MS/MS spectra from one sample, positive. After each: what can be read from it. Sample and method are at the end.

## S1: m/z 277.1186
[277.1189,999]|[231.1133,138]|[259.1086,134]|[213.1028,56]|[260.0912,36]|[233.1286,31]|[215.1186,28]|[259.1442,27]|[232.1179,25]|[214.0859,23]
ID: Composition C14H17N2O4+; not identified further. Estimated probability 1.00. tR 110 s.
Fragment ions: m/z 213.1028 C13H13N2O+ (loss of CH2O2 + H2O) | m/z 214.0859 C13H12NO2+ (loss of CH5NO2) | m/z 215.1186 C13H15N2O+ (loss of CH2O3) | m/z 231.1133 C13H15N2O2+ (loss of CH2O2) | m/z 233.1286 C13H17N2O2+ (loss of CO2) | m/z 259.1086 C14H15N2O3+ (loss of H2O) | m/z 260.0912 C14H14NO4+ (loss of NH3) | m/z 277.1189 C14H17N2O4+ precursor

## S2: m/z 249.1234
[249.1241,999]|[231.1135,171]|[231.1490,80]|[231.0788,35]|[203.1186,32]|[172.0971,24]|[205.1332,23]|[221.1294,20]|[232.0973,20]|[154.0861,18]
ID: Composition C13H17N2O3+; not identified further. Estimated probability 0.96. tR 117 s.
Fragment ions: m/z 154.0861 C8H12NO2+ (loss of C5H5NO) | m/z 172.0971 C8H14NO3+ (loss of C5H3N) | m/z 203.1186 C12H15N2O+ (loss of CH2O2) | m/z 205.1332 C12H17N2O+ (loss of CO2) | m/z 221.1294 C12H17N2O2+ (loss of CO) | m/z 231.1135 C13H15N2O2+ (loss of H2O) | m/z 232.0973 C13H14NO3+ (loss of NH3) | m/z 249.1241 C13H17N2O3+ precursor

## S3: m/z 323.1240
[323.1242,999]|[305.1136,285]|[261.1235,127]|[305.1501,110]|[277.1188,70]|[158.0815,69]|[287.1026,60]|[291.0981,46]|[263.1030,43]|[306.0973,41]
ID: Composition C15H19N2O6+; not identified further. Estimated probability 0.99. tR 118 s.
Fragment ions: m/z 158.0815 C7H12NO3+ (loss of C8H7NO3) | m/z 261.1235 C14H17N2O3+ (loss of CH2O3) | m/z 263.1030 C13H15N2O4+ (loss of C2H4O2) | m/z 277.1188 C14H17N2O4+ (loss of CH2O2) | m/z 287.1026 C15H15N2O4+ (loss of 2 H2O) | m/z 291.0981 C14H15N2O5+ (loss of CH4O) | m/z 305.1136 C15H17N2O5+ (loss of H2O) | m/z 306.0973 C15H16NO6+ (loss of NH3) | m/z 323.1242 C15H19N2O6+ precursor

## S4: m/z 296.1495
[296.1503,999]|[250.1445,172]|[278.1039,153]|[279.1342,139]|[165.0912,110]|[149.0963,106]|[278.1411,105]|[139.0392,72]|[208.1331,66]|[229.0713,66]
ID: C15H22NO5+; most likely C15H21NO5 as [M+H]+. No structure assigned. Estimated probability 0.93. tR 120 s.
Fragment ions: m/z 139.0392 C7H7O3+ (loss of C8H15NO2) | m/z 149.0963 C10H13O+ (loss of C5H9NO4) | m/z 165.0912 C10H13O2+ (loss of C5H9NO3) | m/z 208.1331 C12H18NO2+ (loss of C3H4O3) | m/z 250.1445 C14H20NO3+ (loss of CH2O2) | m/z 296.1503 C15H22NO5+ precursor

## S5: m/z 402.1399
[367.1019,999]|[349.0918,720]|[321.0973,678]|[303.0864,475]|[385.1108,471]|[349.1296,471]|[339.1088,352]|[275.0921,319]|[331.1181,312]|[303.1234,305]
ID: C17H24NO10+; most likely C17H20O10 as [M+NH4]+. No structure assigned. Estimated probability 0.98. tR 122 s.
Fragment ions: m/z 275.0921 C15H15O5+ (loss of C2H9NO5) | m/z 303.0864 C16H15O6+ (loss of CH9NO4) | m/z 321.0973 C16H17O7+ (loss of CH7NO3) | m/z 339.1088 C16H19O8+ (loss of CH5NO2) | m/z 349.0918 C17H17O8+ (loss of 2 H2O + NH3) | m/z 367.1019 C17H19O9+ (loss of H2O + NH3)

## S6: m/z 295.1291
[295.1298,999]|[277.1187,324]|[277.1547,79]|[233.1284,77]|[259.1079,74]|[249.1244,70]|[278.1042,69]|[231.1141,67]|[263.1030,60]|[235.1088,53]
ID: Composition C14H19N2O5+; not identified further. Estimated probability 1.00. tR 125 s.
Fragment ions: m/z 233.1284 C13H17N2O2+ (loss of CH2O3) | m/z 235.1088 C12H15N2O3+ (loss of C2H4O2) | m/z 249.1244 C13H17N2O3+ (loss of CH2O2) | m/z 259.1079 C14H15N2O3+ (loss of 2 H2O) | m/z 263.1030 C13H15N2O4+ (loss of CH4O) | m/z 277.1187 C14H17N2O4+ (loss of H2O) | m/z 295.1298 C14H19N2O5+ precursor

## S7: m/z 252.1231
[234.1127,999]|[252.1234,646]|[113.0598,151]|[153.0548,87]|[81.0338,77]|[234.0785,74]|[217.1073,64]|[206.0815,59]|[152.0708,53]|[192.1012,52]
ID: C13H18NO4+; most likely C13H17NO4 as [M+H]+. No structure assigned. Estimated probability 0.88. tR 126 s.
Fragment ions: m/z 81.0338 C5H5O+ (loss of C8H13NO3) | m/z 113.0598 C6H9O2+ (loss of C7H9NO2) | m/z 152.0708 C8H10NO2+ (loss of C5H8O2) | m/z 153.0548 C8H9O3+ (loss of C5H9NO) | m/z 192.1012 C11H14NO2+ (loss of C2H4O2) | m/z 206.0815 C11H12NO3+ (loss of C2H6O) | m/z 234.1127 C13H16NO3+ (loss of H2O) | m/z 252.1234 C13H18NO4+ precursor

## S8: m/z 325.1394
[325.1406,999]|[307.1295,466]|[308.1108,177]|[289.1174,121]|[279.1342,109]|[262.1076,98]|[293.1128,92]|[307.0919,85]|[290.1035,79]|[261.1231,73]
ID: Composition C15H21N2O6+; not identified further. Estimated probability 0.99. tR 130 s.
Fragment ions: m/z 261.1231 C14H17N2O3+ (loss of CH2O2 + H2O) | m/z 262.1076 C14H16NO4+ (loss of CH5NO2) | m/z 279.1342 C14H19N2O4+ (loss of CH2O2) | m/z 290.1035 C15H16NO5+ (loss of H2O + NH3) | m/z 293.1128 C14H17N2O5+ (loss of CH4O) | m/z 307.1295 C15H19N2O5+ (loss of H2O) | m/z 325.1406 C15H21N2O6+ precursor

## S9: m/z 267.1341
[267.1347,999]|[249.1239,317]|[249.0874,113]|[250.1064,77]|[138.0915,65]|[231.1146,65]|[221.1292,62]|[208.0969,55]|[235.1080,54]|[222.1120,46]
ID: Composition C13H19N2O4+; not identified further. Estimated probability 0.95. tR 131 s.
Fragment ions: m/z 138.0915 C8H12NO+ (loss of C5H7NO3) | m/z 208.0969 C11H14NO3+ (loss of C2H5NO) | m/z 221.1292 C12H17N2O2+ (loss of CH2O2) | m/z 222.1120 C12H16NO3+ (loss of CH3NO) | m/z 235.1080 C12H15N2O3+ (loss of CH4O) | m/z 249.1239 C13H17N2O3+ (loss of H2O) | m/z 267.1347 C13H19N2O4+ precursor

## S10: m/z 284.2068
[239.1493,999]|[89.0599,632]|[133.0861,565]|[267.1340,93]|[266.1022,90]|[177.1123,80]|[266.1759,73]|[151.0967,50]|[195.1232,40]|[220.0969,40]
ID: C12H30NO6+; most likely C12H26O6 as [M+NH4]+. No structure assigned. Class: Organooxygen compounds. Estimated probability 0.92. tR 132 s.
Structure candidates for C12H26O6 [M+NH4]+, most likely first: 3,6,9,12,15-Pentaoxaheptadecan-1-ol, CCOCCOCCOCCOCCOCCO 41% | not listed 59%
Fragment ions: m/z 89.0599 C4H9O2+ (loss of C8H21NO4) | m/z 133.0861 C6H13O3+ (loss of C6H17NO3) | m/z 151.0967 C6H15O4+ (loss of C6H15NO2) | m/z 239.1493 C10H23O6+ (loss of C2H7N)

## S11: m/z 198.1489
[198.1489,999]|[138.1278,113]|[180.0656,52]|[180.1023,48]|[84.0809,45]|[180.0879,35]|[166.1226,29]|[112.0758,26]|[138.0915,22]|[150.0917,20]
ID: Composition C11H20NO2+; not identified further. Estimated probability 0.97. tR 133 s.
Fragment ions: m/z 84.0809 C5H10N+ (loss of C6H10O2) | m/z 112.0758 C6H10NO+ (loss of C5H10O) | m/z 138.0915 C8H12NO+ (loss of C3H8O) | m/z 138.1278 C9H16N+ (loss of C2H4O2) | m/z 150.0917 C9H12NO+ (loss of C2H8O) | m/z 166.1226 C10H16NO+ (loss of CH4O) | m/z 198.1489 C11H20NO2+ precursor

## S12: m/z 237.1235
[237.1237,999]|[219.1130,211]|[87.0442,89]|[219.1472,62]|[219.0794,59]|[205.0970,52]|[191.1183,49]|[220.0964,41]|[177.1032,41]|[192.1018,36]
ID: Composition C12H17N2O3+; not identified further. Estimated probability 0.99. tR 134 s.
Fragment ions: m/z 87.0442 C4H7O2+ (loss of C8H10N2O) | m/z 177.1032 C10H13N2O+ (loss of C2H4O2) | m/z 191.1183 C11H15N2O+ (loss of CH2O2) | m/z 192.1018 C11H14NO2+ (loss of CH3NO) | m/z 205.0970 C11H13N2O2+ (loss of CH4O) | m/z 219.1130 C12H15N2O2+ (loss of H2O) | m/z 220.0964 C12H14NO3+ (loss of NH3) | m/z 237.1237 C12H17N2O3+ precursor

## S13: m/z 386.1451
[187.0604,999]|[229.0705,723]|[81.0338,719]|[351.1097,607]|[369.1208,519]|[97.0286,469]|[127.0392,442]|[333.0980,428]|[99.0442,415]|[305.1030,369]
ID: Tentative composition C17H24NO9+. Estimated probability 0.84. tR 135 s.
Fragment ions: m/z 81.0338 C5H5O+ | m/z 97.0286 C5H5O2+ | m/z 99.0442 C5H7O2+ | m/z 127.0392 C6H7O3+ | m/z 187.0604 C8H11O5+ (loss of C9H13NO4) | m/z 229.0705 C10H13O6+ (loss of C7H11NO3) | m/z 305.1030 C16H17O6+ (loss of CH7NO3) | m/z 333.0980 C17H17O7+ (loss of 2 H2O + NH3)

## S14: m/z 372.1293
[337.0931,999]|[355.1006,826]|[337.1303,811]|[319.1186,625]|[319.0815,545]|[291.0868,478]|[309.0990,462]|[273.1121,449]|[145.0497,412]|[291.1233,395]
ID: Composition C16H22NO9+; not identified further. Estimated probability 1.00. tR 136 s.
Fragment ions: m/z 145.0497 C6H9O4+ | m/z 291.0868 C15H15O6+ (loss of CH7NO3) | m/z 319.0815 C16H15O7+ (loss of 2 H2O + NH3) | m/z 337.0931 C16H17O8+ (loss of H2O + NH3)

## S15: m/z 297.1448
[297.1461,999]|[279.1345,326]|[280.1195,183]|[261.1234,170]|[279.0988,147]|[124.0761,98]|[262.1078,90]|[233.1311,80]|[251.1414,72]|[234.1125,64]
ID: Composition C14H21N2O5+; not identified further. Estimated probability 0.99. tR 137 s.
Fragment ions: m/z 124.0761 C7H10NO+ (loss of C7H11NO4) | m/z 234.1125 C13H16NO3+ (loss of CH5NO2) | m/z 261.1234 C14H17N2O3+ (loss of 2 H2O) | m/z 262.1078 C14H16NO4+ (loss of H2O + NH3) | m/z 279.1345 C14H19N2O4+ (loss of H2O) | m/z 297.1461 C14H21N2O5+ precursor

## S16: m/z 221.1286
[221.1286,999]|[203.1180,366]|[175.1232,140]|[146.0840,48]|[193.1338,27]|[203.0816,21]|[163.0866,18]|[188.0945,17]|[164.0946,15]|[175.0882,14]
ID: Composition C12H17N2O2+; not identified further. Estimated probability 1.00. tR 137 s.
Fragment ions: m/z 146.0840 C9H10N2+• | m/z 163.0866 C9H11N2O+ (loss of C3H6O) | m/z 175.1232 C11H15N2+ (loss of CH2O2) | m/z 193.1338 C11H17N2O+ (loss of CO) | m/z 203.1180 C12H15N2O+ (loss of H2O) | m/z 221.1286 C12H17N2O2+ precursor

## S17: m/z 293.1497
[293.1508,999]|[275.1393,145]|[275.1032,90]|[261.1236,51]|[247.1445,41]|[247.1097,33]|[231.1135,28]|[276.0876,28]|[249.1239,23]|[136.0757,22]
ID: Composition C15H21N2O4+; not identified further. Estimated probability 1.00. tR 140 s.
Fragment ions: m/z 136.0757 C8H10NO+ (loss of C7H11NO3) | m/z 231.1135 C13H15N2O2+ (loss of C2H6O2) | m/z 247.1445 C14H19N2O2+ (loss of CH2O2) | m/z 249.1239 C13H17N2O3+ (loss of C2H4O) | m/z 261.1236 C14H17N2O3+ (loss of CH4O) | m/z 275.1393 C15H19N2O3+ (loss of H2O) | m/z 293.1508 C15H21N2O4+ precursor

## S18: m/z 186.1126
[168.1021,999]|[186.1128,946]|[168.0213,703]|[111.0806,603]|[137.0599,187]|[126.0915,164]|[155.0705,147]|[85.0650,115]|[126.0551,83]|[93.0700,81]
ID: Composition C9H16NO3+; not identified further. Estimated probability 1.00. tR 140 s.
Fragment ions: m/z 85.0650 C5H9O+ (loss of C4H7NO2) | m/z 93.0700 C7H9+ (loss of C2H7NO3) | m/z 111.0806 C7H11O+ (loss of C2H5NO2) | m/z 126.0551 C6H8NO2+ (loss of C3H8O) | m/z 126.0915 C7H12NO+ (loss of C2H4O2) | m/z 137.0599 C8H9O2+ (loss of CH7NO) | m/z 155.0705 C8H11O3+ (loss of CH5N) | m/z 168.1021 C9H14NO2+ (loss of H2O) | m/z 186.1128 C9H16NO3+ precursor

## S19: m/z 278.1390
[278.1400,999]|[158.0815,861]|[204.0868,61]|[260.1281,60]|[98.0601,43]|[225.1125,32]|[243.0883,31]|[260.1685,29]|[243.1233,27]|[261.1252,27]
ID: Composition C15H20NO4+; not identified further. Estimated probability 1.00. tR 141 s.
Fragment ions: m/z 98.0601 C5H8NO+ (loss of C10H12O3) | m/z 158.0815 C7H12NO3+ (loss of C8H8O) | m/z 260.1281 C15H18NO3+ (loss of H2O) | m/z 278.1400 C15H20NO4+ precursor

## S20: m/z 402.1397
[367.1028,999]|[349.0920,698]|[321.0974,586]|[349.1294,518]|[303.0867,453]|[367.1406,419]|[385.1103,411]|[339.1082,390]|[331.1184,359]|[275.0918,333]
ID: C17H24NO10+; most likely C17H20O10 as [M+NH4]+. No structure assigned. Estimated probability 0.95. tR 142 s.
Fragment ions: m/z 275.0918 C15H15O5+ (loss of C2H9NO5) | m/z 303.0867 C16H15O6+ (loss of CH9NO4) | m/z 321.0974 C16H17O7+ (loss of CH7NO3) | m/z 339.1082 C16H19O8+ (loss of CH5NO2) | m/z 349.0920 C17H17O8+ (loss of 2 H2O + NH3) | m/z 367.1028 C17H19O9+ (loss of H2O + NH3)

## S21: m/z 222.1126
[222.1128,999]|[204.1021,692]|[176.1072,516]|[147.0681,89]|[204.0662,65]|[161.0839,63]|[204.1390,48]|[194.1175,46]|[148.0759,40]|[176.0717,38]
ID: Composition C12H16NO3+; not identified further. Estimated probability 1.00. tR 142 s.
Fragment ions: m/z 147.0681 C9H9NO+• | m/z 148.0759 C9H10NO+ (loss of C3H6O2) | m/z 176.0717 C10H10NO2+ (loss of C2H6O) | m/z 176.1072 C11H14NO+ (loss of CH2O2) | m/z 194.1175 C11H16NO2+ (loss of CO) | m/z 204.1021 C12H14NO2+ (loss of H2O) | m/z 222.1128 C12H16NO3+ precursor

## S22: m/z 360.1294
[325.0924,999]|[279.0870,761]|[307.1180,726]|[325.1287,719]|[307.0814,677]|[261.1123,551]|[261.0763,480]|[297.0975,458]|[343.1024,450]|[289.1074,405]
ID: C15H22NO9+; most likely C15H18O9 as [M+NH4]+. No structure assigned. Estimated probability 0.98. tR 143 s.
Fragment ions: m/z 261.0763 C14H13O5+ (loss of CH9NO4) | m/z 279.0870 C14H15O6+ (loss of CH7NO3) | m/z 297.0975 C14H17O7+ (loss of CH5NO2) | m/z 307.0814 C15H15O7+ (loss of 2 H2O + NH3) | m/z 325.0924 C15H17O8+ (loss of H2O + NH3) | m/z 343.1024 C15H19O9+ (loss of NH3)

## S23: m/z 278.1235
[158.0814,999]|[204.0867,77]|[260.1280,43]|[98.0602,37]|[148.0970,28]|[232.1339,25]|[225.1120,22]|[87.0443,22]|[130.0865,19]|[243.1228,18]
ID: C11H20NO7+; most likely C11H19NO7 as [M+H]+. No structure assigned. Estimated probability 0.96. tR 144 s.
Fragment ions: m/z 158.0814 C7H12NO3+ (loss of C4H8O4) | m/z 204.0867 C8H14NO5+ (loss of C3H6O2)

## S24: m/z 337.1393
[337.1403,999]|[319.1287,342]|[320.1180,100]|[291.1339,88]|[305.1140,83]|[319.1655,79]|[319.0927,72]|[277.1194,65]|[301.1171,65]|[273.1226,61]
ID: C16H21N2O6+; most likely C16H20N2O6 as [M+H]+. No structure assigned. Estimated probability 0.77. tR 145 s.
Fragment ions: m/z 277.1194 C14H17N2O4+ (loss of C2H4O2) | m/z 291.1339 C15H19N2O4+ (loss of CH2O2) | m/z 305.1140 C15H17N2O5+ (loss of CH4O) | m/z 319.1287 C16H19N2O5+ (loss of H2O) | m/z 337.1403 C16H21N2O6+ precursor

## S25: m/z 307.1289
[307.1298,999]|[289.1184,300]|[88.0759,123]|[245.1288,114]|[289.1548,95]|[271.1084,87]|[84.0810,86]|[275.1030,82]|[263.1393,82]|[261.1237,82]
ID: Composition C15H19N2O5+; not identified further. Estimated probability 0.99. tR 149 s.
Fragment ions: m/z 84.0810 C5H10N+ | m/z 88.0759 C4H10NO+ | m/z 245.1288 C14H17N2O2+ (loss of CH2O3) | m/z 261.1237 C14H17N2O3+ (loss of CH2O2) | m/z 263.1393 C14H19N2O3+ (loss of CO2) | m/z 271.1084 C15H15N2O3+ (loss of 2 H2O) | m/z 275.1030 C14H15N2O4+ (loss of CH4O) | m/z 289.1184 C15H17N2O4+ (loss of H2O) | m/z 307.1298 C15H19N2O5+ precursor

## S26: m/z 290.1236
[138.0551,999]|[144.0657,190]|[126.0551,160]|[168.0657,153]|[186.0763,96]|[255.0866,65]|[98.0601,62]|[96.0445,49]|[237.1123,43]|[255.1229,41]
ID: Composition C12H20NO7+; not identified further. Estimated probability 1.00. tR 157 s.
Fragment ions: m/z 96.0445 C5H6NO+ (loss of C7H14O6) | m/z 98.0601 C5H8NO+ (loss of C7H12O6) | m/z 126.0551 C6H8NO2+ (loss of C6H12O5) | m/z 138.0551 C7H8NO2+ (loss of C5H12O5) | m/z 144.0657 C6H10NO3+ (loss of C6H10O4) | m/z 168.0657 C8H10NO3+ (loss of C4H10O4) | m/z 186.0763 C8H12NO4+ (loss of C4H8O3) | m/z 255.0866 C12H15O6+ (loss of H2O + NH3)

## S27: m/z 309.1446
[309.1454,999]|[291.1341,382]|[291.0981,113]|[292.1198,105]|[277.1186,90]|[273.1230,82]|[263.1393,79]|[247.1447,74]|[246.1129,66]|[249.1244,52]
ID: Composition C15H21N2O5+; not identified further. Estimated probability 1.00. tR 158 s.
Fragment ions: m/z 246.1129 C14H16NO3+ (loss of CH5NO2) | m/z 247.1447 C14H19N2O2+ (loss of CH2O3) | m/z 249.1244 C13H17N2O3+ (loss of C2H4O2) | m/z 263.1393 C14H19N2O3+ (loss of CH2O2) | m/z 273.1230 C15H17N2O3+ (loss of 2 H2O) | m/z 277.1186 C14H17N2O4+ (loss of CH4O) | m/z 291.1341 C15H19N2O4+ (loss of H2O) | m/z 309.1454 C15H21N2O5+ precursor

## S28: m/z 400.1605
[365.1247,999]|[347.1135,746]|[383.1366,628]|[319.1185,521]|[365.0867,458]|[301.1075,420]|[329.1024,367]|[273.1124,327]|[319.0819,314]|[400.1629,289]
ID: C18H26NO9+; most likely C18H22O9 as [M+NH4]+. No structure assigned. Estimated probability 0.98. tR 159 s.
Fragment ions: m/z 273.1124 C16H17O4+ (loss of C2H9NO5) | m/z 301.1075 C17H17O5+ (loss of CH9NO4) | m/z 319.0819 C16H15O7+ (loss of C2H11NO2) | m/z 319.1185 C17H19O6+ (loss of CH7NO3) | m/z 329.1024 C18H17O6+ (loss of H9NO3) | m/z 347.1135 C18H19O7+ (loss of 2 H2O + NH3) | m/z 365.1247 C18H21O8+ (loss of H2O + NH3) | m/z 400.1629 C18H26NO9+ precursor

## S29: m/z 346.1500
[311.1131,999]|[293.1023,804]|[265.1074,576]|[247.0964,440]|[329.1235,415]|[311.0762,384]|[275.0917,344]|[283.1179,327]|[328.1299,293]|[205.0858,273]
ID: C15H24NO8+; most likely C15H20O8 as [M+NH4]+. No structure assigned. Estimated probability 0.96. tR 161 s.
Fragment ions: m/z 205.0858 C12H13O3+ (loss of C3H11NO5) | m/z 247.0964 C14H15O4+ (loss of CH9NO4) | m/z 265.1074 C14H17O5+ (loss of CH7NO3) | m/z 275.0917 C15H15O5+ (loss of H9NO3) | m/z 283.1179 C14H19O6+ (loss of CH5NO2) | m/z 293.1023 C15H17O6+ (loss of 2 H2O + NH3) | m/z 311.1131 C15H19O7+ (loss of H2O + NH3) | m/z 329.1235 C15H21O8+ (loss of NH3)

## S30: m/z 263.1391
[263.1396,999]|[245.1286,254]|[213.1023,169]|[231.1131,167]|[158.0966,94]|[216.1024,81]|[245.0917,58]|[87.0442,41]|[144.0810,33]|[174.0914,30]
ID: Composition C14H19N2O3+; not identified further. Estimated probability 1.00. tR 164 s.
Fragment ions: m/z 87.0442 C4H7O2+ (loss of C10H12N2O) | m/z 144.0810 C10H10N+ (loss of C4H9NO3) | m/z 158.0966 C11H12N+ (loss of C3H7NO3) | m/z 174.0914 C11H12NO+ (loss of C3H7NO2) | m/z 213.1023 C13H13N2O+ (loss of CH6O2) | m/z 216.1024 C13H14NO2+ (loss of CH5NO) | m/z 231.1131 C13H15N2O2+ (loss of CH4O) | m/z 245.1286 C14H17N2O2+ (loss of H2O) | m/z 263.1396 C14H19N2O3+ precursor

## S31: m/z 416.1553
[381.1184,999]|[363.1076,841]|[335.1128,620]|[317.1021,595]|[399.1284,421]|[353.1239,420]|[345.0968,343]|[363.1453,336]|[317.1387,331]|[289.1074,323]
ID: C18H26NO10+; most likely C18H22O10 as [M+NH4]+. No structure assigned. Estimated probability 1.00. tR 165 s.
Fragment ions: m/z 289.1074 C16H17O5+ (loss of C2H9NO5) | m/z 317.1021 C17H17O6+ (loss of CH9NO4) | m/z 335.1128 C17H19O7+ (loss of CH7NO3) | m/z 345.0968 C18H17O7+ (loss of H9NO3) | m/z 353.1239 C17H21O8+ (loss of CH5NO2) | m/z 363.1076 C18H19O8+ (loss of 2 H2O + NH3) | m/z 381.1184 C18H21O9+ (loss of H2O + NH3) | m/z 399.1284 C18H23O10+ (loss of NH3)

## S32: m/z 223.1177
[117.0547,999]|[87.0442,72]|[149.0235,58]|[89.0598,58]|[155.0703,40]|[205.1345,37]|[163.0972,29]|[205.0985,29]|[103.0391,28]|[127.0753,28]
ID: C9H19O6+; most likely C9H18O6 as [M+H]+. No structure assigned. Estimated probability 0.98. tR 166 s.
Structure candidates for C9H18O6 [M+H]+, most likely first: methyl 2-[2-[2-(2-hydroxyethoxy)ethoxy]ethoxy]acetate, COC(=O)COCCOCCOCCO 22% | 2-[2-(2-hydroxyethoxy)ethoxy]ethyl 2-methoxyacetate, COCC(=O)OCCOCCOCCO 12% | not listed 66%
Fragment ions: m/z 87.0442 C4H7O2+ (loss of C5H12O4) | m/z 89.0598 C4H9O2+ (loss of C5H10O4) | m/z 117.0547 C5H9O3+ (loss of C4H10O3)

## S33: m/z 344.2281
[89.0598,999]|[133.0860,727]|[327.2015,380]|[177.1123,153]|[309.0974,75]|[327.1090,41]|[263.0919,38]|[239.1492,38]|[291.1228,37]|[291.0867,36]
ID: [M+NH4]+ of C14H30O8: heptaethylene glycol, OCCOCCOCCOCCOCCOCCOCCO, or an isomer much like it. Estimated probability 0.90. tR 167 s.
Structure candidates for C14H30O8 [M+NH4]+, most likely first: heptaethylene glycol, OCCOCCOCCOCCOCCOCCOCCO 15% | not listed 85%
Fragment ions: m/z 89.0598 C4H9O2+ | m/z 133.0860 C6H13O3+ | m/z 177.1123 C8H17O4+ (loss of C6H17NO4) | m/z 327.2015 C14H31O8+ (loss of NH3)

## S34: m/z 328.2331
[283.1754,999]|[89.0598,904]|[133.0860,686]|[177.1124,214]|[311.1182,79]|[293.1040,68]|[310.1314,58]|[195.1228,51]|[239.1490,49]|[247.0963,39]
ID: C14H34NO7+; most likely C14H30O7 as [M+NH4]+. No structure assigned. Class: Organooxygen compounds. Estimated probability 0.98. tR 169 s.
Fragment ions: m/z 89.0598 C4H9O2+ | m/z 133.0860 C6H13O3+ (loss of C8H21NO4) | m/z 177.1124 C8H17O4+ (loss of C6H17NO3) | m/z 195.1228 C8H19O5+ (loss of C6H15NO2) | m/z 239.1490 C10H23O6+ (loss of C4H11NO) | m/z 283.1754 C12H27O7+ (loss of C2H7N)

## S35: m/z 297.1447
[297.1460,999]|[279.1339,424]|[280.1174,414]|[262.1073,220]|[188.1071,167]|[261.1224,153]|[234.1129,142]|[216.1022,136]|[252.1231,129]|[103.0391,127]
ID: Composition C14H21N2O5+; not identified further. Estimated probability 0.99. tR 170 s.
Fragment ions: m/z 103.0391 C4H7O3+ (loss of C10H14N2O2) | m/z 188.1071 C12H14NO+ (loss of C2H7NO4) | m/z 216.1022 C13H14NO2+ (loss of CH7NO3) | m/z 234.1129 C13H16NO3+ (loss of CH5NO2) | m/z 252.1231 C13H18NO4+ (loss of CH3NO) | m/z 262.1073 C14H16NO4+ (loss of H2O + NH3) | m/z 279.1339 C14H19N2O4+ (loss of H2O) | m/z 280.1174 C14H18NO5+ (loss of NH3) | m/z 297.1460 C14H21N2O5+ precursor

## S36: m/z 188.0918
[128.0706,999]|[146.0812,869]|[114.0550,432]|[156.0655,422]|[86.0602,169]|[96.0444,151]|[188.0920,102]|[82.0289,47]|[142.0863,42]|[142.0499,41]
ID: Composition C8H14NO4+; not identified further. Estimated probability 1.00. tR 170 s.
Fragment ions: m/z 82.0289 C4H4NO+ (loss of C4H10O3) | m/z 86.0602 C4H8NO+ (loss of C4H6O3) | m/z 96.0444 C5H6NO+ (loss of C3H8O3) | m/z 114.0550 C5H8NO2+ (loss of C3H6O2) | m/z 128.0706 C6H10NO2+ (loss of C2H4O2) | m/z 142.0499 C6H8NO3+ (loss of C2H6O) | m/z 142.0863 C7H12NO2+ (loss of CH2O2) | m/z 146.0812 C6H12NO3+ (loss of C2H2O) | m/z 156.0655 C7H10NO3+ (loss of CH4O) | m/z 188.0920 C8H14NO4+ precursor

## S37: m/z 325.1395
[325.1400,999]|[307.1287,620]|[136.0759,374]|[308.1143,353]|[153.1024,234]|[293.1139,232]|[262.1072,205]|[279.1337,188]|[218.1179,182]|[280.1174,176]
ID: Composition C15H21N2O6+; not identified further. Estimated probability 0.99. tR 172 s.
Fragment ions: m/z 136.0759 C8H10NO+ (loss of C7H11NO5) | m/z 153.1024 C8H13N2O+ (loss of C7H8O5) | m/z 218.1179 C13H16NO2+ (loss of C2H5NO4) | m/z 262.1072 C14H16NO4+ (loss of CH5NO2) | m/z 279.1337 C14H19N2O4+ (loss of CH2O2) | m/z 280.1174 C14H18NO5+ (loss of CH3NO) | m/z 293.1139 C14H17N2O5+ (loss of CH4O) | m/z 307.1287 C15H19N2O5+ (loss of H2O) | m/z 308.1143 C15H18NO6+ (loss of NH3) | m/z 325.1400 C15H21N2O6+ precursor

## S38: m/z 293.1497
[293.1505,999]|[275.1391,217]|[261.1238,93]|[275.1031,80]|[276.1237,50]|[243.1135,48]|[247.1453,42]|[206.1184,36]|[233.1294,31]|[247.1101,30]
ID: Composition C15H21N2O4+; not identified further. Estimated probability 1.00. tR 173 s.
Fragment ions: m/z 206.1184 C12H16NO2+ (loss of C3H5NO2) | m/z 233.1294 C13H17N2O2+ (loss of C2H4O2) | m/z 243.1135 C14H15N2O2+ (loss of CH6O2) | m/z 247.1453 C14H19N2O2+ (loss of CH2O2) | m/z 261.1238 C14H17N2O3+ (loss of CH4O) | m/z 275.1391 C15H19N2O3+ (loss of H2O) | m/z 276.1237 C15H18NO4+ (loss of NH3) | m/z 293.1505 C15H21N2O4+ precursor

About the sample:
Source given for the study: Ocean Environmental Samples
Instrument: Q Exactive
Method: Q Exactive LC-MS
Project: 220420 PlumesBlooms EnvMetabOrbi
